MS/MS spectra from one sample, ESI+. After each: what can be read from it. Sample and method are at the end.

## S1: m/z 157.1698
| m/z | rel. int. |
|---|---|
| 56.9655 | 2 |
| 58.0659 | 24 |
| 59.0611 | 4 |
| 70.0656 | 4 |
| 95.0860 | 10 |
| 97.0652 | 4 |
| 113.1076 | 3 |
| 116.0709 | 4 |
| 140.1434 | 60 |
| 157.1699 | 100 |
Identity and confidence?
C9H21N2+; most likely C9H20N2 as [M+H]+. No structure assigned. RT 15.7 min. Collision energy 35.
Peak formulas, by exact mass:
  58.0659 C3H8N+ loss of C6H13N
  59.0611 C2H7N2+ loss of C7H14
  70.0656 C4H8N+ loss of C5H13N
  113.1076 C6H13N2+ loss of C3H8
  140.1434 C9H18N+ loss of NH3
  157.1699 precursor

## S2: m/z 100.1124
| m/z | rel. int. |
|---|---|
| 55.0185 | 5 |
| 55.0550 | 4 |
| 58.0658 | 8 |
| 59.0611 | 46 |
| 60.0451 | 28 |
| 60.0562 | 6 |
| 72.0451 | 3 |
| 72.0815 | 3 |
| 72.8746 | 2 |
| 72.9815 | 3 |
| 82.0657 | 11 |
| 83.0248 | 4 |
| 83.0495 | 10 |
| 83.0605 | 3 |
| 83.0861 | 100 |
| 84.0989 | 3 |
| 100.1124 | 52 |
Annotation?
Composition C6H14N+; not identified further. Class: Organonitrogen compounds. RT 15.3 min. Collision energy 35.
Peak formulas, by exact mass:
  58.0658 C3H8N+ loss of C3H6
  83.0861 C6H11+ loss of NH3
  100.1124 precursor

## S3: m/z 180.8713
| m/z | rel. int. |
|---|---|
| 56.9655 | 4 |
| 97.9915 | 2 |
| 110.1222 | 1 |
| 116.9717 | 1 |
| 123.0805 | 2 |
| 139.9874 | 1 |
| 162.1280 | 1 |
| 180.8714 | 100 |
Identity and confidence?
Unassigned. RT 16.0 min. Collision energy 35.

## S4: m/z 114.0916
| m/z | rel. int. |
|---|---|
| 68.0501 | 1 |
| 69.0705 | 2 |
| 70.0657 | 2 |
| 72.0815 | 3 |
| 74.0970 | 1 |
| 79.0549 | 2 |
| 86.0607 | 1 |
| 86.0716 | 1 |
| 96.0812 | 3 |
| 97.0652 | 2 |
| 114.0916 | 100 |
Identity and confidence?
Composition C6H12NO+; not identified further. RT 15.7 min. Collision energy 35.
Peak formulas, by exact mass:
  68.0501 C4H6N+ loss of C2H6O
  69.0705 C5H9+ loss of CH3NO
  70.0657 C4H8N+ loss of C2H4O
  72.0815 C4H10N+ loss of C2H2O
  79.0549 C6H7+ loss of H2O + NH3
  86.0607 C4H8NO+ loss of C2H4
  96.0812 C6H10N+ loss of H2O
  97.0652 C6H9O+ loss of NH3
  114.0916 precursor

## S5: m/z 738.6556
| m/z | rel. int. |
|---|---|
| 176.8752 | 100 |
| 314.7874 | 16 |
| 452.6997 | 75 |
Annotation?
Unknown. RT 16.0 min. Collision energy 35.

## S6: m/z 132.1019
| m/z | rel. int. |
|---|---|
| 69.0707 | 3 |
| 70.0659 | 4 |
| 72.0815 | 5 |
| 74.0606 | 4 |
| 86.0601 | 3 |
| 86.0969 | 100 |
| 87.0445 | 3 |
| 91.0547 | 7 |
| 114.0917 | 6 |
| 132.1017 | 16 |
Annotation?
C6H14NO2+; most likely C6H13NO2 as [M+H]+. No structure assigned. Class: Carboxylic acids and derivatives. RT 15.4 min. Collision energy 35.
Chance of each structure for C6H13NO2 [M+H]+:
  Leucine, CC(C)CC(N)C(=O)O: 0.16
  Isoleucine, CCC(C)C(N)C(=O)O: 0.15
  none of these: 0.69
Peak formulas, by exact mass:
  72.0815 C4H10N+ loss of C2H4O2
  74.0606 C3H8NO+ loss of C3H6O
  86.0969 C5H12N+ loss of CH2O2
  114.0917 C6H12NO+ loss of H2O
  132.1017 precursor

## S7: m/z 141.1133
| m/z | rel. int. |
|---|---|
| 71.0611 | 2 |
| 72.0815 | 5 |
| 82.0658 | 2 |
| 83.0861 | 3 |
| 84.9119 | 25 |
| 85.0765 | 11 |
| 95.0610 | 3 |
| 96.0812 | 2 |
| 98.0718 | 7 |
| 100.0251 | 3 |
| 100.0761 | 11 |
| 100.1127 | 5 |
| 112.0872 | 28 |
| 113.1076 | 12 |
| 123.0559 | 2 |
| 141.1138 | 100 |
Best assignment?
C6H13N4+; most likely C6H12N4 as [M+H]+. No structure assigned. RT 15.8 min. Collision energy 35.
Chance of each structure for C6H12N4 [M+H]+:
  Methenamine, C1N2CN3CN1CN(C2)C3: 0.30
  1,3,5,7-tetrazatricyclo[5.1.1.13,5]decane, C1N2CN1CN1CN(C1)C2: 0.16
  1,2,3,4,5,6,7,8-octahydropyrazino[2,3-b]pyrazine, C1CNC2=C(N1)NCCN2: 0.04
  none of these: 0.50
Peak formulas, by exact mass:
  71.0611 C3H7N2+ loss of C3H6N2
  72.0815 C4H10N+ loss of C2H3N3
  82.0658 C5H8N+ loss of CH5N3
  85.0765 C4H9N2+ loss of C2H4N2
  95.0610 C5H7N2+ loss of CH6N2
  98.0718 C4H8N3+ loss of C2H5N
  112.0872 C5H10N3+ loss of CH3N
  141.1138 precursor

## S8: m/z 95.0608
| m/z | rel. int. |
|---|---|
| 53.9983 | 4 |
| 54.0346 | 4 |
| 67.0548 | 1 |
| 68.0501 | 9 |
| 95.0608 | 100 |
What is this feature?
Composition C5H7N2+; not identified further. RT 15.8 min. Collision energy 35.
Peak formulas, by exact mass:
  54.0346 C3H4N+ loss of C2H3N
  68.0501 C4H6N+ loss of HCN
  95.0608 precursor

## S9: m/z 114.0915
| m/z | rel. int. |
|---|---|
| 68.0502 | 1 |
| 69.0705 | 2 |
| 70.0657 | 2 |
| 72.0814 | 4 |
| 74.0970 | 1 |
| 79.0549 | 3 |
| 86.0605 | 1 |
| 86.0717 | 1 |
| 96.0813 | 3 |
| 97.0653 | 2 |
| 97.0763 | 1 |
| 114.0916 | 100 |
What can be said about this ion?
Composition C6H12NO+; not identified further. RT 15.4 min. Collision energy 35.
Peak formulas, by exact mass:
  68.0502 C4H6N+ loss of C2H6O
  69.0705 C5H9+ loss of CH3NO
  70.0657 C4H8N+ loss of C2H4O
  72.0814 C4H10N+ loss of C2H2O
  79.0549 C6H7+ loss of H2O + NH3
  86.0605 C4H8NO+ loss of C2H4
  96.0813 C6H10N+ loss of H2O
  97.0653 C6H9O+ loss of NH3
  114.0916 precursor

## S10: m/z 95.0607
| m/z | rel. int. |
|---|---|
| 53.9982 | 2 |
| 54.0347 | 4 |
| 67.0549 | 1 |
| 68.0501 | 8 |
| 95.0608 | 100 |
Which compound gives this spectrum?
Composition C5H7N2+; not identified further. RT 15.4 min. Collision energy 35.
Peak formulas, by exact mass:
  54.0347 C3H4N+ loss of C2H3N
  68.0501 C4H6N+ loss of HCN
  95.0608 precursor

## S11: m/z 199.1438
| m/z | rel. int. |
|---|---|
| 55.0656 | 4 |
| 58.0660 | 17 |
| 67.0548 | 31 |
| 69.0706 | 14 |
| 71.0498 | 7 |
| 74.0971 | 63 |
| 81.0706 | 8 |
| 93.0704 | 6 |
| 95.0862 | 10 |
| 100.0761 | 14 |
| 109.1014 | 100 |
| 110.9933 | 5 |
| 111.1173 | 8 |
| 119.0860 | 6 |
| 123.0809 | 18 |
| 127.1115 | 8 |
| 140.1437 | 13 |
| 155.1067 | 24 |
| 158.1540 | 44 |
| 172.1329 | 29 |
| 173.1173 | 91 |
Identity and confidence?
Composition C10H19N2O2+; not identified further. RT 15.3 min. Collision energy 35.
Peak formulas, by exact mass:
  58.0660 C3H8N+
  67.0548 C5H7+
  69.0706 C5H9+
  71.0498 C4H7O+
  74.0971 C4H12N+
  81.0706 C6H9+
  93.0704 C7H9+
  95.0862 C7H11+
  100.0761 C5H10NO+ loss of C5H9NO
  109.1014 C8H13+ loss of C2H6N2O2
  111.1173 C8H15+ loss of C2H4N2O2
  119.0860 C9H11+ loss of CH8N2O2
  123.0809 C8H11O+ loss of C2H8N2O
  127.1115 C8H15O+ loss of C2H4N2O
  140.1437 C9H18N+ loss of CHNO2
  155.1067 C9H15O2+ loss of CH4N2
  172.1329 C9H18NO2+ loss of HCN

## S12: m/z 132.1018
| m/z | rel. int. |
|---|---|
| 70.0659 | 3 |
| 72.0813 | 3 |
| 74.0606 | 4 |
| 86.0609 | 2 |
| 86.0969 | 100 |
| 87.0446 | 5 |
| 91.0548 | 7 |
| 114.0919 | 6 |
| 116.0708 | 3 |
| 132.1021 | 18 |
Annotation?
C6H14NO2+; most likely C6H13NO2 as [M+H]+. No structure assigned. Class: Carboxylic acids and derivatives. RT 15.8 min. Collision energy 35.
Chance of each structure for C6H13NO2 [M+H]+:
  2-(propylamino)propanoic acid, CCCNC(C)C(=O)O: 0.05
  Leucine, CC(C)CC(N)C(=O)O: 0.05
  none of these: 0.90
Peak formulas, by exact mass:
  74.0606 C3H8NO+ loss of C3H6O
  86.0969 C5H12N+ loss of CH2O2
  87.0446 C4H7O2+ loss of C2H7N
  114.0919 C6H12NO+ loss of H2O
  132.1021 precursor

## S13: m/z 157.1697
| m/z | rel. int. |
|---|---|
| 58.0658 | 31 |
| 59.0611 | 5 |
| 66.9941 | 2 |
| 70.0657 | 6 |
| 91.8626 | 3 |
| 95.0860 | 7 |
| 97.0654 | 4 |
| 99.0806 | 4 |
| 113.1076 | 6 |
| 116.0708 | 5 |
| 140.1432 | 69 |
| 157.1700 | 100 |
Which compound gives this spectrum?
C9H21N2+; most likely C9H20N2 as [M+H]+. No structure assigned. RT 16.1 min. Collision energy 35.
Peak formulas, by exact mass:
  58.0658 C3H8N+ loss of C6H13N
  59.0611 C2H7N2+ loss of C7H14
  70.0657 C4H8N+ loss of C5H13N
  113.1076 C6H13N2+ loss of C3H8
  140.1432 C9H18N+ loss of NH3
  157.1700 precursor

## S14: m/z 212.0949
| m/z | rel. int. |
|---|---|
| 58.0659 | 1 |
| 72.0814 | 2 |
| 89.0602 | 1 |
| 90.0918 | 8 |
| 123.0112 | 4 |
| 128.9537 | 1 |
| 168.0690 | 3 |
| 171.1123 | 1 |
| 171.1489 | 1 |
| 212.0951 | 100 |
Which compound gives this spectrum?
Composition C7H18NO4S+; not identified further. Class: Organic sulfonic acids and derivatives. RT 15.8 min. Collision energy 35.
Chance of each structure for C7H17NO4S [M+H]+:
  C[N+](C)(CCO)CCCS(=O)(=O)[O-]: 0.30
  none of these: 0.70
Peak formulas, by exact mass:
  58.0659 C3H8N+
  72.0814 C4H10N+
  89.0602 C4H9O2+
  90.0918 C4H12NO+
  123.0112 C3H7O3S+ loss of C4H11NO
  168.0690 C5H14NO3S+ loss of C2H4O
  212.0951 precursor

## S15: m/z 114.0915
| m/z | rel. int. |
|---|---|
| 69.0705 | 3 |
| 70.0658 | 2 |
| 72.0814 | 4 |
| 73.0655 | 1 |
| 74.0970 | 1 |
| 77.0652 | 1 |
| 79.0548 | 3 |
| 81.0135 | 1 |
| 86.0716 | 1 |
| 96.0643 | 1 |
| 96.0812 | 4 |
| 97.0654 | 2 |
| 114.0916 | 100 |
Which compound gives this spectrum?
Composition C6H12NO+; not identified further. RT 16.1 min. Collision energy 35.
Peak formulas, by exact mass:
  69.0705 C5H9+ loss of CH3NO
  70.0658 C4H8N+ loss of C2H4O
  72.0814 C4H10N+ loss of C2H2O
  73.0655 C4H9O+ loss of C2H3N
  79.0548 C6H7+ loss of H2O + NH3
  96.0812 C6H10N+ loss of H2O
  97.0654 C6H9O+ loss of NH3
  114.0916 precursor

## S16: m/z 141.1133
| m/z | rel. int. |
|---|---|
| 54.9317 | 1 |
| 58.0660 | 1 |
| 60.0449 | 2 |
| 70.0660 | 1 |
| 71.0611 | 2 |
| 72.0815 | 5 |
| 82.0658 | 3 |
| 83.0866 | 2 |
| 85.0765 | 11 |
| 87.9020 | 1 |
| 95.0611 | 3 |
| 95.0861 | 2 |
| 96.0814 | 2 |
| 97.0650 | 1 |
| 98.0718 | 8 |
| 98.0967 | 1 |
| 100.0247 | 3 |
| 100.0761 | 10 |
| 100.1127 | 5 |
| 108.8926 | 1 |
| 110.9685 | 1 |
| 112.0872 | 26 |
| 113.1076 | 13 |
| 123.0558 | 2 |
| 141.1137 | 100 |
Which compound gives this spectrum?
C6H13N4+; most likely C6H12N4 as [M+H]+. No structure assigned. RT 15.5 min. Collision energy 35.
Chance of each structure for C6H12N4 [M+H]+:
  Methenamine, C1N2CN3CN1CN(C2)C3: 0.30
  1,3,5,7-tetrazatricyclo[5.1.1.13,5]decane, C1N2CN1CN1CN(C1)C2: 0.16
  1,2,3,4,5,6,7,8-octahydropyrazino[2,3-b]pyrazine, C1CNC2=C(N1)NCCN2: 0.04
  none of these: 0.50
Peak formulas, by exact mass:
  58.0660 C3H8N+ loss of C3H5N3
  70.0660 C4H8N+ loss of C2H5N3
  71.0611 C3H7N2+ loss of C3H6N2
  72.0815 C4H10N+ loss of C2H3N3
  82.0658 C5H8N+ loss of CH5N3
  85.0765 C4H9N2+ loss of C2H4N2
  95.0611 C5H7N2+ loss of CH6N2
  98.0718 C4H8N3+ loss of C2H5N
  112.0872 C5H10N3+ loss of CH3N
  141.1137 precursor

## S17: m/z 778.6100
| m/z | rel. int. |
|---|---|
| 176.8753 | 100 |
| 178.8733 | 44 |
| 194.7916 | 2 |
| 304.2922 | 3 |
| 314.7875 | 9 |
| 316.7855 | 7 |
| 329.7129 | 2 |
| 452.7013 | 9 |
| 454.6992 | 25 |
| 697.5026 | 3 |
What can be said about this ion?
Unknown. RT 16.1 min. Collision energy 35.

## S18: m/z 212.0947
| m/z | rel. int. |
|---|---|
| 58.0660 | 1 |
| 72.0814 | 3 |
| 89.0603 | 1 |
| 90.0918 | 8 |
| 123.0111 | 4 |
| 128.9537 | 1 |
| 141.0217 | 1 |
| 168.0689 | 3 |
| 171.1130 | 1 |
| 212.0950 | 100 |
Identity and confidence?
Composition C7H18NO4S+; not identified further. RT 15.5 min. Collision energy 35.
Chance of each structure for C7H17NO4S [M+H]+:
  C[N+](C)(CCO)CCCS(=O)(=O)[O-]: 0.30
  none of these: 0.70
Peak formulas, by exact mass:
  58.0660 C3H8N+
  72.0814 C4H10N+
  89.0603 C4H9O2+
  90.0918 C4H12NO+
  123.0111 C3H7O3S+ loss of C4H11NO
  141.0217 C3H9O4S+ loss of C4H9N
  168.0689 C5H14NO3S+ loss of C2H4O
  212.0950 precursor

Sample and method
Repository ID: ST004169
